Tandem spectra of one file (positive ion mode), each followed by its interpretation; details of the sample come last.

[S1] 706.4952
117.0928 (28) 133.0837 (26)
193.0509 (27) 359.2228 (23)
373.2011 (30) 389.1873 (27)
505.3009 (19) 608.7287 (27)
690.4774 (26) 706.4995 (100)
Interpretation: Not annotated. RT = 256 s

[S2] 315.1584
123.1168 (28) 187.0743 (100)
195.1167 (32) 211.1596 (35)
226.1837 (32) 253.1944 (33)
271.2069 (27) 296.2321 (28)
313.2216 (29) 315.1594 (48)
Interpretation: No confident match or formula. RT = 269 s

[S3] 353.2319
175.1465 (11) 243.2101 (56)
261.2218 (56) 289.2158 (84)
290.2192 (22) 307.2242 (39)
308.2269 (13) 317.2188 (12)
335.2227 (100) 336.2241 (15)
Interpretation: Likely formula C20H32O5 ([M+H]+, ion C20H33O5+). Estimated probability 0.95. RT = 271 s.
Annotated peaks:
175.1465: C13H19+
243.2101: C18H27+
261.2218: C18H29O+ (loss of C2H4O4)
289.2158: C19H29O2+ (loss of CH2O2 + H2O)
307.2242: C19H31O3+ (loss of CH2O2)
335.2227: C20H31O4+ (loss of H2O)

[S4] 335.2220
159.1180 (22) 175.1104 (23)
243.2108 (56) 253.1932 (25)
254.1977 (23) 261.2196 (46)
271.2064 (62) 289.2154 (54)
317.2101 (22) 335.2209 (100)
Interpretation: Ion formula C20H31O4+; adduct and structure open. Estimated probability 0.99. RT = 271 s.
Annotated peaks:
159.1180: C12H15+
175.1104: C12H15O+
243.2108: C18H27+ (loss of C2H4O4)
253.1932: C19H25+ (loss of CH6O4)
261.2196: C18H29O+ (loss of C2H2O3)
271.2064: C19H27O+ (loss of CH2O2 + H2O)
289.2154: C19H29O2+ (loss of CH2O2)
317.2101: C20H29O3+ (loss of H2O)
335.2209: C20H31O4+ (precursor)

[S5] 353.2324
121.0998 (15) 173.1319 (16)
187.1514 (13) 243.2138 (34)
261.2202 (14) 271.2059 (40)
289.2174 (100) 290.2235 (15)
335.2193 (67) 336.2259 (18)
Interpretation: Ion formula C20H33O5+; adduct and structure open. Estimated probability 0.98. RT = 274 s.
Annotated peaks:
121.0998: C9H13+
173.1319: C13H17+
261.2202: C18H29O+ (loss of C2H4O4)
271.2059: C19H27O+ (loss of CH6O4)
289.2174: C19H29O2+ (loss of CH2O2 + H2O)
335.2193: C20H31O4+ (loss of H2O)

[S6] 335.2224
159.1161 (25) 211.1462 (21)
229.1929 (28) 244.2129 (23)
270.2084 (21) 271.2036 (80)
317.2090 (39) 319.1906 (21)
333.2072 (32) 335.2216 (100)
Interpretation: Ion formula C20H31O4+; adduct and structure open. Estimated probability 0.99. RT = 275 s.
Annotated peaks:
159.1161: C12H15+
229.1929: C17H25+
271.2036: C19H27O+ (loss of CH2O2 + H2O)
317.2090: C20H29O3+ (loss of H2O)
319.1906: C19H27O4+ (loss of CH4)
335.2216: C20H31O4+ (precursor)

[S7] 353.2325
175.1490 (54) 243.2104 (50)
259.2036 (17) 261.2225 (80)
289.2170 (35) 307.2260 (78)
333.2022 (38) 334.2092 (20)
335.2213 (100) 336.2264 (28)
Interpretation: Ion formula C20H33O5+; adduct and structure open. Estimated probability 0.99. RT = 277 s.
Annotated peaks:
175.1490: C13H19+
243.2104: C18H27+
259.2036: C18H27O+ (loss of C2H6O4)
261.2225: C18H29O+ (loss of C2H4O4)
289.2170: C19H29O2+ (loss of CH2O2 + H2O)
307.2260: C19H31O3+ (loss of CH2O2)
335.2213: C20H31O4+ (loss of H2O)

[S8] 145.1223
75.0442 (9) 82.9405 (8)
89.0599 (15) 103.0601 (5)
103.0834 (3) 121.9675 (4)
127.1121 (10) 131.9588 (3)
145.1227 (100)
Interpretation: Likely formula C8H16O2 ([M+H]+, ion C8H17O2+). Estimated probability 0.97. RT = 279 s.
Possible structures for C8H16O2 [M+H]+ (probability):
octanoate, CCCCCCCC(=O)O, p=0.49
3-Hydroxyoctan-2-one, CCCCCC(O)C(C)=O, p=0.06
Isoamyl propionate, CCC(=O)OCCC(C)C, p=0.06
something else, p=0.39
Annotated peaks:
75.0442: C3H7O2+ (loss of C5H10)
127.1121: C8H15O+ (loss of H2O)
145.1227: C8H17O2+ (precursor)

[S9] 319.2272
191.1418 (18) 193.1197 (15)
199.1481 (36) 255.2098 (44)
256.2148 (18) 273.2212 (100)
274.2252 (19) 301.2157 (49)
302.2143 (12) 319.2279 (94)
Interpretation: Ion formula C20H31O3+; adduct and structure open. Estimated probability 1.00. RT = 289 s.
Annotated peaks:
191.1418: C13H19O+
199.1481: C15H19+
255.2098: C19H27+ (loss of CH2O2 + H2O)
273.2212: C19H29O+ (loss of CH2O2)
301.2157: C20H29O2+ (loss of H2O)
319.2279: C20H31O3+ (precursor)

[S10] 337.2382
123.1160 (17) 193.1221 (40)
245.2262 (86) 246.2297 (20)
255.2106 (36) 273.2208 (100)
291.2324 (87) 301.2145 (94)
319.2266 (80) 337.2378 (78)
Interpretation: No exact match. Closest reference: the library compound, C=CC1(C)CC(O)C2(CCC3C(C)(C(=O)O)CCCC3(C)C2=O)C1 ([M+H]+ 335.2217), shifted by +2.0157 (+H2). 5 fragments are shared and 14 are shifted. That gives C20H32O4 ([M+H]+). The scaffold is a hypothesis. RT = 290 s.
Annotated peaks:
123.1160: C9H15+
193.1221: C12H17O2+
245.2262: C18H29+ (loss of C2H4O4)
255.2106: C19H27+ (loss of CH6O4)
273.2208: C19H29O+ (loss of CH2O2 + H2O)
291.2324: C19H31O2+ (loss of CH2O2)
301.2145: C20H29O2+ (loss of 2 H2O)
319.2266: C20H31O3+ (loss of H2O)
337.2378: C20H33O4+ (precursor)

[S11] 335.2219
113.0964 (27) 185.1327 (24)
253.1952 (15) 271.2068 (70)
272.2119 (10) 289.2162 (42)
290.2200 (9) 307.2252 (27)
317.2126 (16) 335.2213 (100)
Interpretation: Ion formula C20H31O4+; adduct and structure open. Estimated probability 1.00. RT = 293 s.
Annotated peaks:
113.0964: C7H13O+
185.1327: C14H17+
253.1952: C19H25+ (loss of CH6O4)
271.2068: C19H27O+ (loss of CH2O2 + H2O)
289.2162: C19H29O2+ (loss of CH2O2)
307.2252: C19H31O3+ (loss of CO)
317.2126: C20H29O3+ (loss of H2O)
335.2213: C20H31O4+ (precursor)

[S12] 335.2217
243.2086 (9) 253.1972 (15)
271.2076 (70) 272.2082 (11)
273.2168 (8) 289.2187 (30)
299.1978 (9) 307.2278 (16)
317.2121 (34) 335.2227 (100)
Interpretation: Ion formula C20H31O4+; adduct and structure open. Estimated probability 1.00. RT = 294 s.
Annotated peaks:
243.2086: C18H27+ (loss of C2H4O4)
253.1972: C19H25+ (loss of CH6O4)
271.2076: C19H27O+ (loss of CH2O2 + H2O)
289.2187: C19H29O2+ (loss of CH2O2)
299.1978: C20H27O2+ (loss of 2 H2O)
307.2278: C19H31O3+ (loss of CO)
317.2121: C20H29O3+ (loss of H2O)
335.2227: C20H31O4+ (precursor)

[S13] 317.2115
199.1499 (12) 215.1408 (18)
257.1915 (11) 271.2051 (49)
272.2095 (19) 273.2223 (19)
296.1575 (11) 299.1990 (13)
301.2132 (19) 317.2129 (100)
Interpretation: Ion formula C20H29O3+; adduct and structure open. Estimated probability 0.98. RT = 298 s.
Annotated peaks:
199.1499: C15H19+
215.1408: C15H19O+
257.1915: C18H25O+ (loss of C2H4O2)
271.2051: C19H27O+ (loss of CH2O2)
273.2223: C19H29O+ (loss of CO2)
299.1990: C20H27O2+ (loss of H2O)
317.2129: C20H29O3+ (precursor)

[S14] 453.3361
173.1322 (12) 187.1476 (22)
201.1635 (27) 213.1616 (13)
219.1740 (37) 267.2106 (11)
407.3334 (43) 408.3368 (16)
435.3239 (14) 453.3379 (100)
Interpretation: Ion formula C30H45O3+; adduct and structure open. Estimated probability 1.00. RT = 301 s.
Annotated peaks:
173.1322: C13H17+
187.1476: C14H19+
201.1635: C15H21+
213.1616: C16H21+
219.1740: C15H23O+
267.2106: C20H27+
407.3334: C29H43O+ (loss of CH2O2)
435.3239: C30H43O2+ (loss of H2O)
453.3379: C30H45O3+ (precursor)

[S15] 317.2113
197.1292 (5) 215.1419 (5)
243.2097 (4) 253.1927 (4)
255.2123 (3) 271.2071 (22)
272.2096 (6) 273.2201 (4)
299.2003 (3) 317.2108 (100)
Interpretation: Ion formula C20H29O3+; adduct and structure open. Class: Prenol lipids. Estimated probability 1.00. RT = 303 s.
Annotated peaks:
215.1419: C15H19O+
243.2097: C18H27+ (loss of C2H2O3)
253.1927: C19H25+ (loss of CH2O2 + H2O)
255.2123: C19H27+ (loss of CH2O3)
271.2071: C19H27O+ (loss of CH2O2)
273.2201: C19H29O+ (loss of CO2)
299.2003: C20H27O2+ (loss of H2O)
317.2108: C20H29O3+ (precursor)

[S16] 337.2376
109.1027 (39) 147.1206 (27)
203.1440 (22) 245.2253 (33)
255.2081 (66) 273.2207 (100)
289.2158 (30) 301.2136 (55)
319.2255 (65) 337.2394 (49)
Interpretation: Likely formula C20H32O4 ([M+H]+, ion C20H33O4+). Estimated probability 0.71. RT = 313 s.
Annotated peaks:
109.1027: C8H13+
203.1440: C14H19O+
245.2253: C18H29+ (loss of C2H4O4)
255.2081: C19H27+ (loss of CH6O4)
273.2207: C19H29O+ (loss of CH2O2 + H2O)
289.2158: C19H29O2+ (loss of CH4O2)
301.2136: C20H29O2+ (loss of 2 H2O)
319.2255: C20H31O3+ (loss of H2O)
337.2394: C20H33O4+ (precursor)

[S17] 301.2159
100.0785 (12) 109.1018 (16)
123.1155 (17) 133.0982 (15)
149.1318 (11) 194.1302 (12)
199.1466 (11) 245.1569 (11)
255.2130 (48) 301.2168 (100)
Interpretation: Ion formula C20H29O2+; adduct and structure open. Estimated probability 0.98. RT = 316 s.
Annotated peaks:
109.1018: C8H13+
123.1155: C9H15+
149.1318: C11H17+
199.1466: C15H19+
255.2130: C19H27+ (loss of CH2O2)
301.2168: C20H29O2+ (precursor)

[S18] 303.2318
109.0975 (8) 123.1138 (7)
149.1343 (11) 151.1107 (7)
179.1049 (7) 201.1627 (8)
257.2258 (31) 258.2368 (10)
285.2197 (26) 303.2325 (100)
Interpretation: Ion formula C20H31O2+; adduct and structure open. Class: Prenol lipids. Estimated probability 1.00. RT = 318 s.
Annotated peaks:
151.1107: C10H15O+
179.1049: C11H15O2+
201.1627: C15H21+
257.2258: C19H29+ (loss of CH2O2)
285.2197: C20H29O+ (loss of H2O)
303.2325: C20H31O2+ (precursor)

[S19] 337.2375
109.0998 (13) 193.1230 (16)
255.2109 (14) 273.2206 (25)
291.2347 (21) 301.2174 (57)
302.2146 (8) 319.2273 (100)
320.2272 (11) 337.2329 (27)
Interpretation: Likely formula C20H32O4 ([M+H]+, ion C20H33O4+). Estimated probability 0.85. RT = 324 s.
Annotated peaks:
109.0998: C8H13+
193.1230: C12H17O2+
255.2109: C19H27+ (loss of CH6O4)
273.2206: C19H29O+ (loss of CH2O2 + H2O)
291.2347: C19H31O2+ (loss of CH2O2)
301.2174: C20H29O2+ (loss of 2 H2O)
319.2273: C20H31O3+ (loss of H2O)
337.2329: C20H33O4+ (precursor)

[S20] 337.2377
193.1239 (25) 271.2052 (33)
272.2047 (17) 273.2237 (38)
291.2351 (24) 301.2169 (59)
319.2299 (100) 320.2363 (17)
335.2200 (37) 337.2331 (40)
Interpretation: Likely formula C20H32O4 ([M+H]+, ion C20H33O4+). Estimated probability 0.94. RT = 325 s.
Annotated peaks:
193.1239: C12H17O2+
271.2052: C19H27O+ (loss of CH6O3)
273.2237: C19H29O+ (loss of CH2O2 + H2O)
301.2169: C20H29O2+ (loss of 2 H2O)
319.2299: C20H31O3+ (loss of H2O)
337.2331: C20H33O4+ (precursor)

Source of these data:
Sample origin: Homo sapiens
Instrument: maXis
Preparation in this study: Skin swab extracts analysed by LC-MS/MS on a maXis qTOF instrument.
Material: skin swab extract
Dataset: skin swabs
Accession: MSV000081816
